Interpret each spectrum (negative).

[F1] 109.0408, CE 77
(67.030 100%) C3H3N2- (loss of C2H2O)|(82.030 26%) C4H4NO- (loss of HCN)|(90.942 12%)|(109.041 53%) precursor
Best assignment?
Ion C5H5N2O-, likely [M-H]- of C5H6N2O; structure open. Retention time: 4.3 min.
Candidates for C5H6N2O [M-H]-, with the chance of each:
- 1-Acetylimidazole, CC(=O)n1ccnc1, p=33%
- N-(1-cyanoethenyl)acetamide, C=C(C#N)NC(C)=O, p=4%
- not listed, p=63%

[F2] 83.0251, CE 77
(40.007 5%)|(40.019 4%) C2H2N- (loss of HNCO)|(41.015 44%)|(41.999 7%) CNO- (loss of C2H3N)|(68.002 5%) C2N2O-•|(68.964 3%)|(79.050 3%)|(83.025 100%) precursor
What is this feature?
Ion C3H3N2O-, likely [M-H]- of C3H4N2O; structure open. Retention time: 4.2 min.
Candidates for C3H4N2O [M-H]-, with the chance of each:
- N-cyanoacetamide, CC(=O)NC#N, p=25%
- not listed, p=75%

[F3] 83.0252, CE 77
(40.007 13%)|(40.019 7%) C2H2N- (loss of HNCO)|(41.015 48%)|(55.082 5%)|(63.941 6%)|(68.002 5%) C2N2O-•|(83.025 100%) precursor
Identity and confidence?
Ion C3H3N2O-, likely [M-H]- of C3H4N2O; structure open. Retention time: 4.4 min.
Candidates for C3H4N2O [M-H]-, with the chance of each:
- N-cyanoacetamide, CC(=O)NC#N, p=43%
- not listed, p=57%

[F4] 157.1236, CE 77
(59.014 100%) C2H3O2- (loss of C7H14)|(130.042 14%)|(157.124 67%) precursor
Which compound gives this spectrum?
Ion C9H17O2-, likely [M-H]- of C9H18O2; structure open. Retention time: 4.1 min.
Candidates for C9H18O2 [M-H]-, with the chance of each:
- 3,5,5-trimethyl-hexanoic acid, CC(CC(=O)O)CC(C)(C)C, p=10%
- not listed, p=90%

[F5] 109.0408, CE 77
(65.076 13%)|(67.030 100%) C3H3N2- (loss of C2H2O)|(82.030 32%) C4H4NO- (loss of HCN)|(109.041 98%) precursor
Identity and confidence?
Ion C5H5N2O-, likely [M-H]- of C5H6N2O; structure open. Retention time: 4.4 min.
Candidates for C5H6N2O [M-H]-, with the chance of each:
- 1-Acetylimidazole, CC(=O)n1ccnc1, p=34%
- N-(1-cyanoethenyl)acetamide, C=C(C#N)NC(C)=O, p=6%
- not listed, p=60%

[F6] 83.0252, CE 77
(40.007 9%)|(41.015 41%)|(41.999 8%) CNO- (loss of C2H3N)|(49.959 5%)|(56.066 5%)|(83.025 100%) precursor
Best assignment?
Ion C3H3N2O-, likely [M-H]- of C3H4N2O; structure open. Retention time: 4.4 min.
Candidates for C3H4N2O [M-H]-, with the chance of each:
- N-cyanoacetamide, CC(=O)NC#N, p=20%
- not listed, p=80%

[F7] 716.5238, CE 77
(78.959 20%) O3P-|(94.062 5%)|(140.012 6%) C2H7NO4P-|(253.217 10%) C16H29O2-|(255.233 40%) C16H31O2-|(281.249 100%) C18H33O2-|(282.251 6%)|(480.466 6%)
Identity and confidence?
phosphatidylethanolamine; PE 16:0_18:1; C39H76NO8P; [M-H]-. Retention time: 4.3 min.

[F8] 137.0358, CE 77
(66.035 8%) C4H4N- (loss of C2HNO2)|(90.096 10%)|(93.046 100%) C5H5N2- (loss of CO2)|(137.036 28%) precursor
Best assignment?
The ion is C6H5N2O2-. Retention time: 4.5 min.

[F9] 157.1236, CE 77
(59.014 100%) C2H3O2- (loss of C7H14)|(90.982 9%)|(130.042 13%)|(157.124 53%) precursor
Annotation?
Ion C9H17O2-, likely [M-H]- of C9H18O2; structure open. Retention time: 4.2 min.
Candidates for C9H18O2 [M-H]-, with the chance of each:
- Heptyl acetate, CCCCCCCOC(C)=O, p=34%
- not listed, p=66%

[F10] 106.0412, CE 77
(41.015 64%)|(64.019 14%) C4H2N- (loss of CH2N2)|(65.015 12%) C3HN2- (loss of C2H3N)|(106.041 100%) precursor
Annotation?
The ion is C5H4N3-. Retention time: 4.3 min.

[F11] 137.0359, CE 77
(66.035 6%) C4H4N- (loss of C2HNO2)|(83.014 5%) C4H3O2- (loss of C2H2N2)|(90.096 7%)|(93.046 100%) C5H5N2- (loss of CO2)|(137.036 18%) precursor
Which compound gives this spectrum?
The ion is C6H5N2O2-. Retention time: 4.5 min.

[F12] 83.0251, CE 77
(41.015 29%)|(41.999 4%) CNO- (loss of C2H3N)|(68.002 4%) C2N2O-•|(83.025 100%) precursor
What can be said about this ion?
Ion C3H3N2O-, likely [M-H]- of C3H4N2O; structure open. Retention time: 4.2 min.
Candidates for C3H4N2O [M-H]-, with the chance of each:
- N-cyanoacetamide, CC(=O)NC#N, p=30%
- not listed, p=70%

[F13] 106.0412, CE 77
(41.015 52%)|(64.019 7%) C4H2N- (loss of CH2N2)|(65.015 13%) C3HN2- (loss of C2H3N)|(78.934 4%)|(80.916 3%)|(106.041 100%) precursor
What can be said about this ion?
Ion C5H4N3-, likely [M-H]- of C5H5N3; structure open. Retention time: 4.1 min.
Candidates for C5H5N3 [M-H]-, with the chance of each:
- 5-ethynyl-1H-imidazol-2-amine, C#Cc1cnc(N)[nH]1, p=11%
- CC(CC#N)=NC#N (in silico), p=4%
- not listed, p=85%

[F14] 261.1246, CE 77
(113.072 100%) C5H9N2O-|(147.047 27%)|(261.125 92%) precursor
What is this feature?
The ion is C14H17N2O3-. Likely class: Carboxylic acids and derivatives. Retention time: 4.5 min.

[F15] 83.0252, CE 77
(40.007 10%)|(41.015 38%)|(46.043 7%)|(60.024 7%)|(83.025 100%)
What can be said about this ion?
The ion is C3H3N2O-. Retention time: 4.5 min.
Candidates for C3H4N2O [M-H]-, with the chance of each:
- 1,3-Dihydroimidazol-2-one, O=c1[nH]cc[nH]1, p=28%
- 4H-1,3-oxazol-5-imine, N=C1CN=CO1, p=4%
- Cyanoacetamide, N#CCC(N)=O, p=4%
- not listed, p=64%

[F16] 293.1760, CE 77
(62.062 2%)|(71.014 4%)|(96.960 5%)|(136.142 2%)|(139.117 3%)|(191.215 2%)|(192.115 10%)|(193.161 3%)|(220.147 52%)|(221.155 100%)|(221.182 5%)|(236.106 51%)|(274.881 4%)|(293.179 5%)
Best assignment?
Unassigned. Retention time: 4.2 min.

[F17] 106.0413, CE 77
(41.015 100%)|(64.020 9%) C4H2N- (loss of CH2N2)|(65.015 14%) C3HN2- (loss of C2H3N)|(106.041 60%) precursor
Best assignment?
Ion C5H4N3-, likely [M-H]- of C5H5N3; structure open. Retention time: 4.6 min.
Candidates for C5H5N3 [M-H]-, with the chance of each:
- 5-ethynyl-1H-imidazol-2-amine, C#Cc1cnc(N)[nH]1, p=11%
- CC(CC#N)=NC#N (in silico), p=4%
- not listed, p=85%

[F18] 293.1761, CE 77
(136.830 3%)|(142.980 4%)|(192.115 8%)|(193.159 5%) C13H21O-|(220.147 50%) C14H20O2-•|(221.155 100%) C14H21O2- (loss of C3H4O2)|(236.106 55%) C13H16O4-•|(273.170 3%)|(293.178 4%) precursor
What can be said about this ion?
Formula only (level 4): ion C17H25O4-; adduct uncertain. Retention time: 4.5 min.

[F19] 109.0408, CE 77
(50.004 10%) C3N- (loss of C2H5NO)|(58.030 13%)|(67.030 100%) C3H3N2- (loss of C2H2O)|(82.030 33%) C4H4NO- (loss of HCN)|(109.041 95%) precursor
Best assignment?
Ion C5H5N2O-, likely [M-H]- of C5H6N2O; structure open. Retention time: 4.2 min.
Candidates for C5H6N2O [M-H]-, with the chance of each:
- N-[(Z)-2-cyanoethenyl]acetamide, CC(=O)NC=CC#N, p=36%
- N-(1-cyanoethenyl)acetamide, C=C(C#N)NC(C)=O, p=12%
- 1-Acetylimidazole, CC(=O)n1ccnc1, p=4%
- not listed, p=48%

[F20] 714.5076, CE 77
(78.959 19%) O3P-|(141.062 5%)|(249.934 5%)|(253.217 100%) C16H29O2-|(253.248 9%)|(255.126 5%)|(279.234 7%)|(281.249 54%) C18H33O2-
Best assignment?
Ion C39H73NO8P-, likely [M-H]- of C39H74NO8P; structure open. Likely class: Glycerophospholipids. Retention time: 4.2 min.

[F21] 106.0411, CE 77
(41.015 59%)|(64.019 11%) C4H2N- (loss of CH2N2)|(65.015 10%) C3HN2- (loss of C2H3N)|(106.041 100%) precursor
What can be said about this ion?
Ion C5H4N3-, likely [M-H]- of C5H5N3; structure open. Retention time: 4.2 min.
Candidates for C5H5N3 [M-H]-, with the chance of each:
- 5-ethynyl-1H-imidazol-2-amine, C#Cc1cnc(N)[nH]1, p=11%
- CC(CC#N)=NC#N (in silico), p=4%
- not listed, p=85%

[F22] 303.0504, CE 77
(53.983 74%)|(98.101 71%)|(135.031 81%)|(267.075 100%) C10H11N4O5- (loss of HCl)
What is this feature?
The ion is C10H12ClN4O5-. Retention time: 4.3 min.
Candidates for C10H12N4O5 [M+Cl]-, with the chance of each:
- Inosine, O=c1nc[nH]c2c1ncn2C1OC(CO)C(O)C1O, p=30%
- Allopurinol riboside, OCC1OC(n2ncc3c(O)ncnc32)C(O)C1O, p=16%
- O=c1ncn(C2OC(CO)C(O)C2O)c2nc[nH]c12, p=15%
- O=c1[nH]cnc2ncn(C3OC(CO)C(O)C3O)c12, p=5%
- not listed, p=34%

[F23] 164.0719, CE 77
(72.009 55%) C2H2NO2- (loss of C7H8)|(103.056 38%) C8H7- (loss of CH3NO2)|(147.045 100%) C9H7O2- (loss of NH3)|(164.072 63%) precursor
Best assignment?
[M-H]- of C9H11NO2: Phenylalanine, NC(Cc1ccccc1)C(=O)O. Likely class: Carboxylic acids and derivatives. Retention time: 4.4 min.
Candidates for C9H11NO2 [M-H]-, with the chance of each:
- Phenylalanine, NC(Cc1ccccc1)C(=O)O, p=96%
- not listed, p=4%

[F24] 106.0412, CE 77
(41.015 36%)|(41.039 2%)|(64.019 6%) C4H2N- (loss of CH2N2)|(65.015 10%) C3HN2- (loss of C2H3N)|(106.041 100%) precursor
Identity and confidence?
Ion C5H4N3-, likely [M-H]- of C5H5N3; structure open. Retention time: 4.5 min.
Candidates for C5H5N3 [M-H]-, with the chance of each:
- 5-ethynyl-1H-imidazol-2-amine, C#Cc1cnc(N)[nH]1, p=11%
- CC(CC#N)=NC#N (in silico), p=4%
- not listed, p=85%

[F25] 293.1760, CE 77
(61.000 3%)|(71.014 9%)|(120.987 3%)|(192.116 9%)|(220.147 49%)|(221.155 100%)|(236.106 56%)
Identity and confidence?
No confident match or formula. Retention time: 4.5 min.

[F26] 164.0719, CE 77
(72.009 53%) C2H2NO2- (loss of C7H8)|(80.965 27%)|(91.055 24%) C7H7- from *Cc1ccccc1|(97.086 20%)|(103.940 22%)|(113.067 20%)|(147.046 100%) C9H7O2- (loss of NH3)|(164.072 55%) precursor
Which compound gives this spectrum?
[M-H]- of C9H11NO2: Phenylalanine, NC(Cc1ccccc1)C(=O)O. Likely class: Carboxylic acids and derivatives. Retention time: 4.2 min.
Candidates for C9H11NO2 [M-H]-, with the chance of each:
- Phenylalanine, NC(Cc1ccccc1)C(=O)O, p=92%
- not listed, p=8%

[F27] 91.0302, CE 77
(41.067 11%)|(50.004 33%) C3N- (loss of C2H3N)|(64.020 15%) C4H2N- (loss of HCN)|(91.030 100%) precursor
What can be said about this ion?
Ion C5H3N2-, likely [M-H]- of C5H4N2; structure open. Retention time: 4.2 min.
Candidates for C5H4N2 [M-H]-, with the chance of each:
- Pyrrole-2-carbonitrile, N#Cc1ccc[nH]1, p=43%
- 1H-pyrrole-3-carbonitrile, N#Cc1cc[nH]c1, p=7%
- not listed, p=50%

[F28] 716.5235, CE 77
(78.959 18%) O3P-|(82.910 5%)|(92.932 4%)|(125.879 5%)|(140.012 10%) C2H7NO4P-|(145.145 4%)|(253.218 12%) C16H29O2-|(255.233 42%) C16H31O2-|(255.301 5%)|(281.249 100%) C18H33O2-|(282.252 5%)
Identity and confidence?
Level 3: PE 16:0_18:1 | C39H76NO8P | [M-H]-. Retention time: 4.2 min.

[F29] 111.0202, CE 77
(41.999 100%) CNO- (loss of C3H3NO)|(58.055 14%)|(77.955 17%)|(111.020 78%) precursor
Which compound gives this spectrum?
The ion is C4H3N2O2-. Retention time: 4.3 min.

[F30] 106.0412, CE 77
(41.015 37%)|(64.019 5%) C4H2N- (loss of CH2N2)|(65.015 6%) C3HN2- (loss of C2H3N)|(106.041 100%) precursor
Annotation?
Ion C5H4N3-, likely [M-H]- of C5H5N3; structure open. Retention time: 4.5 min.
Candidates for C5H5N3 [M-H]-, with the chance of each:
- 5-ethynyl-1H-imidazol-2-amine, C#Cc1cnc(N)[nH]1, p=11%
- CC(CC#N)=NC#N (in silico), p=4%
- not listed, p=85%

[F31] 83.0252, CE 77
(41.015 45%)|(68.002 7%) C2N2O-•|(71.967 7%)|(83.025 100%) precursor
Identity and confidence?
Ion C3H3N2O-, likely [M-H]- of C3H4N2O; structure open. Retention time: 4.3 min.
Candidates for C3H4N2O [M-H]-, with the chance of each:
- N-cyanoacetamide, CC(=O)NC#N, p=43%
- not listed, p=57%

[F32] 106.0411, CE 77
(41.015 51%)|(43.906 3%)|(64.019 6%) C4H2N- (loss of CH2N2)|(65.015 9%) C3HN2- (loss of C2H3N)|(106.041 100%) precursor
Which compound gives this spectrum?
Ion C5H4N3-, likely [M-H]- of C5H5N3; structure open. Retention time: 4.3 min.
Candidates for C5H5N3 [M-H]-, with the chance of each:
- 5-ethynyl-1H-imidazol-2-amine, C#Cc1cnc(N)[nH]1, p=11%
- CC(CC#N)=NC#N (in silico), p=4%
- not listed, p=85%

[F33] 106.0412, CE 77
(41.015 65%)|(63.051 3%)|(64.019 12%) C4H2N- (loss of CH2N2)|(65.015 15%) C3HN2- (loss of C2H3N)|(106.041 100%) precursor
What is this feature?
Ion C5H4N3-, likely [M-H]- of C5H5N3; structure open. Retention time: 4.4 min.
Candidates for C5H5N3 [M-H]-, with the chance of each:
- 5-ethynyl-1H-imidazol-2-amine, C#Cc1cnc(N)[nH]1, p=11%
- CC(CC#N)=NC#N (in silico), p=4%
- not listed, p=85%

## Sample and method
Source: Escherichia coli
Acquired on: Thermo Orbitrap Exploris 240
Material: bacterial cell pellet
Time: 0 h
Strain: clinical isolate
Dose: 4x MIC
Project: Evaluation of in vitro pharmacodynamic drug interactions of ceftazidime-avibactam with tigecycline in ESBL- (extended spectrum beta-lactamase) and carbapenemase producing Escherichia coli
